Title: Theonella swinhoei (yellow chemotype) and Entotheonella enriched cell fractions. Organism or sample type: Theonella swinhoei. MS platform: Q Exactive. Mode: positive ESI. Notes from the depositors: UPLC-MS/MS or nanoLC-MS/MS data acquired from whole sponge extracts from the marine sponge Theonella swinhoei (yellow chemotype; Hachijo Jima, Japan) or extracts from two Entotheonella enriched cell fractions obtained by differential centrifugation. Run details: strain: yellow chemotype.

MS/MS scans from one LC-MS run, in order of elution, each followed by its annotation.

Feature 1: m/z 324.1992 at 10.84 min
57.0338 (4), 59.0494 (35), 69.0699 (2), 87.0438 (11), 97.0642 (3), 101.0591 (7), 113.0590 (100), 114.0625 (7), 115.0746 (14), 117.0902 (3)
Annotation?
Likely formula C14H26O7 ([M+NH4]+, ion C14H30NO7+).
Fragment ions: 59.0494 C3H7O+; 87.0438 C4H7O2+; 101.0591 C5H9O2+; 113.0590 C6H9O2+; 115.0746 C6H11O2+

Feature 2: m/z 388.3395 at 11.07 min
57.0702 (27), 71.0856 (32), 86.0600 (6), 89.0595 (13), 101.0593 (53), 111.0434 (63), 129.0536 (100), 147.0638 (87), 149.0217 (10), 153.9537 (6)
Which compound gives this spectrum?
Composition C22H46NO4+; not identified further. Likely class: Fatty Acyls.
Fragment ions: 57.0702 C4H9+; 71.0856 C5H11+; 101.0593 C5H9O2+; 111.0434 C6H7O2+; 129.0536 C6H9O3+; 147.0638 C6H11O4+

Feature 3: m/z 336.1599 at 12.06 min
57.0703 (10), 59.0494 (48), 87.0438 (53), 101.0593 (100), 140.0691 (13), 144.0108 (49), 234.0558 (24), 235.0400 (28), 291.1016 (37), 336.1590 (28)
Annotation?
Tentative composition C18H26NO3S+.
Fragment ions: 57.0703 C4H9+; 59.0494 C3H7O+; 87.0438 C4H7O2+; 101.0593 C5H9O2+; 140.0691 C7H10NO2+; 144.0108 C5H6NO2S+; 234.0558 C12H12NO2S+; 235.0400 C12H11O3S+; 291.1016 C16H19O3S+ (C2H7N lost); 336.1590 C18H26NO3S+ precursor

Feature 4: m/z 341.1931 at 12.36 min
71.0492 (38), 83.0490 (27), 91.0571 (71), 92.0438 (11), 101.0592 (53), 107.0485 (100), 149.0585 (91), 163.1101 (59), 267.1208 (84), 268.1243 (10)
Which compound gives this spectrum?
Likely formula C18H28O6 ([M+H]+, ion C18H29O6+). Likely class: Benzene and substituted derivatives.
Fragment ions: 71.0492 C4H7O+; 83.0490 C5H7O+; 101.0592 C5H9O2+; 107.0485 C7H7O+; 149.0585 C9H9O2+; 163.1101 C11H15O+; 267.1208 C14H19O5+ (C4H10O lost)
Candidates for C18H28O6 [M+H]+, with the chance of each: CC(C)(C)c1cc(CCC(=O)OCC(CO)(CO)CO)ccc1O (in silico) 0.21; none of these 0.79

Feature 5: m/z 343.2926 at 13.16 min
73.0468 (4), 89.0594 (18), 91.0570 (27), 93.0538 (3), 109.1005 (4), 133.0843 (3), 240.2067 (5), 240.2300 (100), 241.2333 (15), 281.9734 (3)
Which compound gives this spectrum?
Composition C19H39N2O3+; not identified further.
Fragment ions: 240.2300 C15H30NO+

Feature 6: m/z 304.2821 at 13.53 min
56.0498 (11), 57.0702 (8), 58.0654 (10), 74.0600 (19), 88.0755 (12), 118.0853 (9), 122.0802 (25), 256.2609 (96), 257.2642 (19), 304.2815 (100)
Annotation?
Composition C17H38NO3+; not identified further. Likely class: Organonitrogen compounds.
Fragment ions: 56.0498 C3H6N+; 57.0702 C4H9+; 58.0654 C3H8N+; 74.0600 C3H8NO+; 88.0755 C4H10NO+; 118.0853 C5H12NO2+; 122.0802 C4H12NO3+; 256.2609 C16H34NO+ (CH4O2 lost); 304.2815 C17H38NO3+ precursor

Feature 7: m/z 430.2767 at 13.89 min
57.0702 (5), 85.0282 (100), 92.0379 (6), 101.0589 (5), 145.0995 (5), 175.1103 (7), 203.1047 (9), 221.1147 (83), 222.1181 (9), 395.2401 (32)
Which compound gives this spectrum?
Composition C22H40NO7+; not identified further.
Fragment ions: 57.0702 C4H9+; 85.0282 C4H5O2+; 101.0589 C5H9O2+; 145.0995 C11H13+; 175.1103 C12H15O+; 203.1047 C13H15O2+; 221.1147 C13H17O3+; 395.2401 C22H35O6+ (H2O + NH3 lost)

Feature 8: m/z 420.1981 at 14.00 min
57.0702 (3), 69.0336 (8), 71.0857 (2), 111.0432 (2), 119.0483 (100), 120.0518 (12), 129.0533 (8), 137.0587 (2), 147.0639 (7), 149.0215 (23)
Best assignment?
Likely formula C22H26O7 ([M+NH4]+, ion C22H30NO7+).
Fragment ions: 69.0336 C4H5O+; 119.0483 C8H7O+; 129.0533 C6H9O3+; 147.0639 C6H11O4+; 149.0215 C8H5O3+

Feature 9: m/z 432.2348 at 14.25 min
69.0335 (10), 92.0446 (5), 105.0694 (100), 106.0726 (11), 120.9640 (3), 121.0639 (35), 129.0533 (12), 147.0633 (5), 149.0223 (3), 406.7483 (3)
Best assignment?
Likely formula C24H30O6 ([M+NH4]+, ion C24H34NO6+).
Fragment ions: 69.0335 C4H5O+; 105.0694 C8H9+; 121.0639 C8H9O+; 129.0533 C6H9O3+; 147.0633 C6H11O4+

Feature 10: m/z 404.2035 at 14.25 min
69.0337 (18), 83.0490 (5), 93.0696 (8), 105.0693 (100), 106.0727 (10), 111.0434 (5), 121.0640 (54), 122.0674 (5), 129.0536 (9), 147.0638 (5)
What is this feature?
Likely formula C22H26O6 ([M+NH4]+, ion C22H30NO6+).
Fragment ions: 69.0337 C4H5O+; 83.0490 C5H7O+; 93.0696 C7H9+; 105.0693 C8H9+; 111.0434 C6H7O2+; 121.0640 C8H9O+; 129.0536 C6H9O3+; 147.0638 C6H11O4+
Candidates for C22H26O6 [M+NH4]+, with the chance of each: Cc1ccc(C2OC3COC(c4ccc(C)cc4)OC3C(C(O)CO)O2)cc1 0.38; Cc1ccc(C2OCC(C(O)C(O)C3COC(c4ccc(C)cc4)O3)O2)cc1 0.09; Cc1ccccc1C1OC2COC(c3ccccc3C)OC2C(C(O)CO)O1 0.04; Cc1ccc(C2OCC(C3OC(c4ccc(C)cc4)OC3C(O)CO)O2)cc1 0.03; none of these 0.46

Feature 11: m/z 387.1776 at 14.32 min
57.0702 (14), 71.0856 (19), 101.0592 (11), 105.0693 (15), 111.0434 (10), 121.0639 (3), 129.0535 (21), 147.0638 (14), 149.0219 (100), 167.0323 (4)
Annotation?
Tentative composition C22H27O6+.
Fragment ions: 57.0702 C4H9+; 71.0856 C5H11+; 101.0592 C5H9O2+; 105.0693 C8H9+; 111.0434 C6H7O2+; 129.0535 C6H9O3+; 147.0638 C6H11O4+; 149.0219 C8H5O3+

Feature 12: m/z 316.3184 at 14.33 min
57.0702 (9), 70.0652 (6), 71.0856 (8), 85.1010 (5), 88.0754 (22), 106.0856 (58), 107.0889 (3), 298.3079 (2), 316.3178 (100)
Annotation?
Composition C19H42NO2+; not identified further.
Fragment ions: 57.0702 C4H9+; 71.0856 C5H11+; 85.1010 C6H13+; 316.3178 C19H42NO2+ precursor

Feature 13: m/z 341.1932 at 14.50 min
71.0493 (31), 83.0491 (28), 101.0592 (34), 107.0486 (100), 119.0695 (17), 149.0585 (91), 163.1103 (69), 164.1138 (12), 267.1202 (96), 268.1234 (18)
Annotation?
Composition C18H29O6+; not identified further. Likely class: Benzene and substituted derivatives.
Fragment ions: 71.0493 C4H7O+; 83.0491 C5H7O+; 101.0592 C5H9O2+; 107.0486 C7H7O+; 119.0695 C5H11O3+; 149.0585 C9H9O2+; 163.1103 C11H15O+; 267.1202 C14H19O5+ (C4H10O lost)

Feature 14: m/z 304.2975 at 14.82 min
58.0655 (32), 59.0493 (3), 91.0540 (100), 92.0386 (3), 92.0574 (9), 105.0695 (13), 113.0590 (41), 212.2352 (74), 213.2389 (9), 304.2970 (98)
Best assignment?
Benzododecinium, CCCCCCCCCCCC[N+](C)(C)Cc1ccccc1 or a close isomer (C21H38N, [M]+). Likely class: Benzene and substituted derivatives.
Fragment ions: 58.0655 C3H8N+; 91.0540 C7H7+; 105.0695 C8H9+; 212.2352 C14H30N+ (C7H8 lost); 304.2970 C21H38N+ precursor
Candidates for C21H38N [M]+, with the chance of each: Benzododecinium, CCCCCCCCCCCC[N+](C)(C)Cc1ccccc1 0.96; none of these 0.04

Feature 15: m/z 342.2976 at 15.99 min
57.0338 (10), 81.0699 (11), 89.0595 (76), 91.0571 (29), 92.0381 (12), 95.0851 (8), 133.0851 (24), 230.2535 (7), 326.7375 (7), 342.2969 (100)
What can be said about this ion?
Composition C20H40NO3+; not identified further.
Fragment ions: 57.0338 C3H5O+; 81.0699 C6H9+; 95.0851 C7H11+; 342.2969 C20H40NO3+ precursor

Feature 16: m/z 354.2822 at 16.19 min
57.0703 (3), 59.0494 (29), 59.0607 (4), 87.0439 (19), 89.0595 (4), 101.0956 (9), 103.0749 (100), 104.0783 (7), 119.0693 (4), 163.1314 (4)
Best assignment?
Likely formula C17H36O6 ([M+NH4]+, ion C17H40NO6+).
Fragment ions: 59.0494 C3H7O+; 87.0439 C4H7O2+; 101.0956 C6H13O+; 103.0749 C5H11O2+; 163.1314 C8H19O3+
Candidates for C17H36O6 [M+NH4]+, with the chance of each: CCCCOCCOCCOCOCCOCCOCCCC 0.42; none of these 0.58

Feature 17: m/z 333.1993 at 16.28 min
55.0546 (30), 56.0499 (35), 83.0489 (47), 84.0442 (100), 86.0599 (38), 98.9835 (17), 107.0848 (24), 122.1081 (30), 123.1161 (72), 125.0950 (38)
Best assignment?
Composition C15H29N2O6+; not identified further. This ion alone may not settle the call.
Fragment ions: 55.0546 C4H7+; 56.0499 C3H6N+; 83.0489 C5H7O+; 84.0442 C4H6NO+; 86.0599 C4H8NO+; 107.0848 C8H11+; 123.1161 C9H15+; 125.0950 C8H13O+

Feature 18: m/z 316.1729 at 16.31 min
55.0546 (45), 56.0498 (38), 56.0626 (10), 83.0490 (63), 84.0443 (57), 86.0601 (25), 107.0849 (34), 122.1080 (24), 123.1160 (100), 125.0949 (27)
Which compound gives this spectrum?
Composition C15H26NO6+; not identified further.
Fragment ions: 55.0546 C4H7+; 83.0490 C5H7O+; 107.0849 C8H11+; 123.1160 C9H15+; 125.0949 C8H13O+

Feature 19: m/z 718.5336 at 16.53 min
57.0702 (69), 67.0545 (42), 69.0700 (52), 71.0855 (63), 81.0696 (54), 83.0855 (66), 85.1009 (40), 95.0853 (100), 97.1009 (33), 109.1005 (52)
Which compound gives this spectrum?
Composition C39H77NO8P+; not identified further.
Fragment ions: 57.0702 C4H9+; 67.0545 C5H7+; 69.0700 C5H9+; 71.0855 C5H11+; 81.0696 C6H9+; 83.0855 C6H11+; 85.1009 C6H13+; 95.0853 C7H11+; 97.1009 C7H13+; 109.1005 C8H13+

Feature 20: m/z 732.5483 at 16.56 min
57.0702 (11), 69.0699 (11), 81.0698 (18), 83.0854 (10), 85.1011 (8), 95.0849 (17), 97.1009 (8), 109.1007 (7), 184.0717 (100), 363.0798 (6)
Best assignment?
[M+H]+ of PC 32:1, C40H78NO8P (rule-based lipid annotation).
Fragment ions: 57.0702 C4H9+; 69.0699 C5H9+; 81.0698 C6H9+; 83.0854 C6H11+; 85.1011 C6H13+; 95.0849 C7H11+; 97.1009 C7H13+; 109.1007 C8H13+; 184.0717 C5H15NO4P+

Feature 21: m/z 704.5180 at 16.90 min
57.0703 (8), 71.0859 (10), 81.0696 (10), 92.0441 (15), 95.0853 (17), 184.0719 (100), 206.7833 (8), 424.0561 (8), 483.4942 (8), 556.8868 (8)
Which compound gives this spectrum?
Lipid: PC 30:1 (C38H74NO8P, [M+H]+). Only the total of carbons and double bonds is known.
Fragment ions: 57.0703 C4H9+; 71.0859 C5H11+; 81.0696 C6H9+; 95.0853 C7H11+; 184.0719 C5H15NO4P+

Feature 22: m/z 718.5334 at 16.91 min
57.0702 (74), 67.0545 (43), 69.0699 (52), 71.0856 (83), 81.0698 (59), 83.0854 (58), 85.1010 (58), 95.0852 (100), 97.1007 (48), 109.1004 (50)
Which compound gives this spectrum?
Composition C39H77NO8P+; not identified further.
Fragment ions: 57.0702 C4H9+; 67.0545 C5H7+; 69.0699 C5H9+; 71.0856 C5H11+; 81.0698 C6H9+; 83.0854 C6H11+; 85.1010 C6H13+; 95.0852 C7H11+; 97.1007 C7H13+; 109.1004 C8H13+

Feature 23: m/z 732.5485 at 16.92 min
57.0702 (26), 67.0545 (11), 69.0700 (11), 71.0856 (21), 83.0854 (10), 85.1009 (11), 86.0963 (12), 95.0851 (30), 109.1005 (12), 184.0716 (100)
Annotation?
Lipid: PC 32:1 (C40H78NO8P, [M+H]+).
Fragment ions: 57.0702 C4H9+; 67.0545 C5H7+; 69.0700 C5H9+; 71.0856 C5H11+; 83.0854 C6H11+; 85.1009 C6H13+; 86.0963 C5H12N+; 95.0851 C7H11+; 109.1005 C8H13+; 184.0716 C5H15NO4P+

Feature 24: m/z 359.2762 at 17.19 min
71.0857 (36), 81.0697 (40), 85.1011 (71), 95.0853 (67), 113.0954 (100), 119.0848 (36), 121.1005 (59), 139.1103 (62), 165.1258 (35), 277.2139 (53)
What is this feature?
Likely formula C20H38O5 ([M+H]+, ion C20H39O5+).
Fragment ions: 71.0857 C5H11+; 81.0697 C6H9+; 85.1011 C6H13+; 95.0853 C7H11+; 113.0954 C7H13O+; 119.0848 C9H11+; 121.1005 C9H13+; 139.1103 C9H15O+; 165.1258 C11H17O+; 277.2139 C18H29O2+ (C2H10O3 lost)

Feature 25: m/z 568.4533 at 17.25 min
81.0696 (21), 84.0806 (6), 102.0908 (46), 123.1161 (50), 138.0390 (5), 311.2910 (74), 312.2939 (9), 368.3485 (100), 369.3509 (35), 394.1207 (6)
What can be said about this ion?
Likely formula C33H61NO6 ([M+H]+, ion C33H62NO6+).
Fragment ions: 81.0696 C6H9+; 84.0806 C5H10N+; 102.0908 C5H12NO+; 123.1161 C9H15+; 138.0390 C3H8NO5+; 311.2910 C20H39O2+; 368.3485 C23H46NO2+
Candidates for C33H61NO6 [M+H]+, with the chance of each: CCCCCCCCCCCCCCCCCC(=O)OCCN1C(C)(C)CC(OC(=O)CCC(=O)O)CC1(C)C (in silico) 0.22; none of these 0.78

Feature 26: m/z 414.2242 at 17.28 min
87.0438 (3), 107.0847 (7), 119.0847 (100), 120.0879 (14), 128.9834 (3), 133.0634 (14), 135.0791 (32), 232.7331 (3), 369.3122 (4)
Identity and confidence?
Likely formula C24H28O5 ([M+NH4]+, ion C24H32NO5+).
Fragment ions: 107.0847 C8H11+; 119.0847 C9H11+; 133.0634 C9H9O+; 135.0791 C9H11O+

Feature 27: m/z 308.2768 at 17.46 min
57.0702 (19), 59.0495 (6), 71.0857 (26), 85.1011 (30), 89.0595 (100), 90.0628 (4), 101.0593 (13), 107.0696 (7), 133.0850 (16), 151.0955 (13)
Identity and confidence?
Likely formula C16H34O4 ([M+NH4]+, ion C16H38NO4+). Likely class: Organooxygen compounds.
Fragment ions: 57.0702 C4H9+; 59.0495 C3H7O+; 71.0857 C5H11+; 85.1011 C6H13+; 101.0593 C5H9O2+; 107.0696 C4H11O3+; 151.0955 C6H15O4+
Candidates for C16H34O4 [M+NH4]+, with the chance of each: 2-[2-(2-decoxyethoxy)ethoxy]ethanol, CCCCCCCCCCOCCOCCOCCO 0.48; none of these 0.52

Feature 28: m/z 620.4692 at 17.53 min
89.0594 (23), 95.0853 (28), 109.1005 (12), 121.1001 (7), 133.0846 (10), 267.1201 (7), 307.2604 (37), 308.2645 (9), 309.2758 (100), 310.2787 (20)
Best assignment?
Likely formula C33H62O9 ([M+NH4]+, ion C33H66NO9+).
Fragment ions: 95.0853 C7H11+; 109.1005 C8H13+; 121.1001 C9H13+; 267.1201 C14H19O5+; 307.2604 C20H35O2+; 309.2758 C20H37O2+
Candidates for C33H62O9 [M+NH4]+, with the chance of each: CCCCCCCCC=CCCCCCCCC(=O)OCCOCC(OCCO)C1CCC(OCCO)C1OCCO 0.11; none of these 0.89

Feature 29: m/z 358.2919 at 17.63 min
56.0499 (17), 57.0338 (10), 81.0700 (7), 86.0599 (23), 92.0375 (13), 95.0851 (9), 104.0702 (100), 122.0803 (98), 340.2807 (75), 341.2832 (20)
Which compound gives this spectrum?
Composition C20H40NO4+; not identified further.
Fragment ions: 56.0499 C3H6N+; 57.0338 C3H5O+; 81.0700 C6H9+; 86.0599 C4H8NO+; 95.0851 C7H11+; 104.0702 C4H10NO2+; 122.0803 C4H12NO3+; 340.2807 C20H38NO3+ (H2O lost)

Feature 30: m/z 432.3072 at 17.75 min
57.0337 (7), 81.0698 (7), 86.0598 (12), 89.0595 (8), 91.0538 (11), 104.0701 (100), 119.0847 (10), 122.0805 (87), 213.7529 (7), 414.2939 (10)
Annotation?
Composition C26H42NO4+; not identified further.
Fragment ions: 57.0337 C3H5O+; 81.0698 C6H9+; 86.0598 C4H8NO+; 91.0538 C7H7+; 104.0701 C4H10NO2+; 119.0847 C9H11+; 122.0805 C4H12NO3+

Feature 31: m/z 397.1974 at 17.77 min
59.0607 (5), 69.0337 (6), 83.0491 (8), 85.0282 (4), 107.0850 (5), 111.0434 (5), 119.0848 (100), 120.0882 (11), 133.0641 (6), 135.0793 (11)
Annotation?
Composition C24H29O5+; not identified further.
Fragment ions: 69.0337 C4H5O+; 83.0491 C5H7O+; 85.0282 C4H5O2+; 107.0850 C8H11+; 111.0434 C6H7O2+; 119.0848 C9H11+; 133.0641 C9H9O+; 135.0793 C9H11O+
Candidates for C24H30O6 [M+H-H2O]+, with the chance of each: Dimethyldibenzylidene sorbitol, Cc1ccc(C2OC3COC(c4ccc(C)c(C)c4)OC3C(C(O)CO)O2)cc1C 0.21; Cc1ccc(C)c(C2OC3COC(c4cc(C)ccc4C)OC3C(C(O)CO)O2)c1 0.07; none of these 0.72

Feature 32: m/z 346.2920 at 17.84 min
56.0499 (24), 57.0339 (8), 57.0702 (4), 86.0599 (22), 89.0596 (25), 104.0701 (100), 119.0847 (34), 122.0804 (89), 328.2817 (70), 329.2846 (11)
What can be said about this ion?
Likely formula C19H39NO4 ([M+H]+, ion C19H40NO4+). Likely class: Fatty Acyls.
Fragment ions: 56.0499 C3H6N+; 57.0339 C3H5O+; 86.0599 C4H8NO+; 104.0701 C4H10NO2+; 119.0847 C9H11+; 122.0804 C4H12NO3+; 328.2817 C19H38NO3+ (H2O lost)
Candidates for C19H39NO4 [M+H]+, with the chance of each: CCCCCCCCCCCCCCC(=O)NC(CO)(CO)CO 0.17; CCCCCCCCCCCCCCC(=O)OCC(N)(CO)CO (in silico) 0.10; [bis(2-hydroxyethyl)amino] pentadecanoate, CCCCCCCCCCCCCCC(=O)ON(CCO)CCO 0.10; none of these 0.63

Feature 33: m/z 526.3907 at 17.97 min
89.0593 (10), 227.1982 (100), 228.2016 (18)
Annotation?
Likely formula C26H52O9 ([M+NH4]+, ion C26H56NO9+).
Fragment ions: 89.0593 C4H9O2+; 227.1982 C14H27O2+
Candidates for C26H52O9 [M+NH4]+, with the chance of each: CCCCCCCCCCCC(=O)OCCOCCOCCOCCOCCOCCOCCO 0.53; none of these 0.47

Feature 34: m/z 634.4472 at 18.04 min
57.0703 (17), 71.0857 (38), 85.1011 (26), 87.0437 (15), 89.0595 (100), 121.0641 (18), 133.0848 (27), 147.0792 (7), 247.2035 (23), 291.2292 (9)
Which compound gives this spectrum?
Neutral formula C33H60O10 ([M+NH4]+); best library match Nonoxynol-9, SMILES C(COCCOCCOCCOCCOCCOCCOCCO)OCCOc1ccc(CCCCCCCCC)cc1.
Fragment ions: 57.0703 C4H9+ (piece *CCCC); 71.0857 C5H11+ (piece *CCCCC); 85.1011 C6H13+ (piece *CCCCCC); 87.0437 C4H7O2+; 89.0595 C4H9O2+ (piece *CCOCCO); 121.0641 C8H9O+; 133.0848 C6H13O3+ (piece *CCOCCOCCO); 147.0792 C10H11O+; 247.2035 C17H27O+ (piece *CCOc1ccc(CCCCCCCCC)cc1); 291.2292 C19H31O2+ (piece *CCOCCOc1ccc(CCCCCCCCC)cc1)

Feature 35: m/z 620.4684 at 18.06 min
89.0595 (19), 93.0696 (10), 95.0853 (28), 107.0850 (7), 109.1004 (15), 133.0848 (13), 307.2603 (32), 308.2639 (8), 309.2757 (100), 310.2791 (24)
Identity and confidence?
Likely formula C33H62O9 ([M+NH4]+, ion C33H66NO9+).
Fragment ions: 93.0696 C7H9+; 95.0853 C7H11+; 107.0850 C8H11+; 109.1004 C8H13+; 307.2603 C20H35O2+; 309.2757 C20H37O2+
Candidates for C33H62O9 [M+NH4]+, with the chance of each: CCCCCCCCC=CCCCCCCCC(=O)OCCOCC(OCCO)C1CCC(OCCO)C1OCCO 0.11; none of these 0.89

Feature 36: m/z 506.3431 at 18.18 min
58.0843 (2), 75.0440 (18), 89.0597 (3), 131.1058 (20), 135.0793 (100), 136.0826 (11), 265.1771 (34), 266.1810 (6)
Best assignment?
Likely formula C29H44O6 ([M+NH4]+, ion C29H48NO6+).
Fragment ions: 75.0440 C3H7O2+; 131.1058 C7H15O2+; 135.0793 C9H11O+; 265.1771 C16H25O3+
Candidates for C29H44O6 [M+NH4]+, with the chance of each: CCCCOCC(O)COc1ccc(C(C)(C)c2ccc(OCC(O)COCCCC)cc2)cc1 0.30; CC(C)COCC(O)COc1ccc(C(C)(C)c2ccc(OCC(O)COCC(C)C)cc2)cc1 (in silico) 0.07; none of these 0.63

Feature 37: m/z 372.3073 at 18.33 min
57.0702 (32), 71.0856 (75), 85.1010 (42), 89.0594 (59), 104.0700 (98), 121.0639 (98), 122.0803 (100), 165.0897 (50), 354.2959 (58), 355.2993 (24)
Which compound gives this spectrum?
Composition C21H42NO4+; not identified further.
Fragment ions: 57.0702 C4H9+; 71.0856 C5H11+; 85.1010 C6H13+; 104.0700 C4H10NO2+; 121.0639 C8H9O+; 122.0803 C4H12NO3+; 165.0897 C10H13O2+

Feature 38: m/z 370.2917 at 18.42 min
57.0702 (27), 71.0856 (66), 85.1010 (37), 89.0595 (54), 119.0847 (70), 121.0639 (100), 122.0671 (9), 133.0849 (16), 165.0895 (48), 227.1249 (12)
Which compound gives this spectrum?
Likely formula C21H36O4 ([M+NH4]+, ion C21H40NO4+).
Fragment ions: 57.0702 C4H9+; 71.0856 C5H11+; 85.1010 C6H13+; 119.0847 C9H11+; 121.0639 C8H9O+; 165.0895 C10H13O2+
Candidates for C21H36O4 [M+NH4]+, with the chance of each: CCCCCCC(C)(C)c1ccc(OCCOCCOCCO)cc1 0.30; none of these 0.70
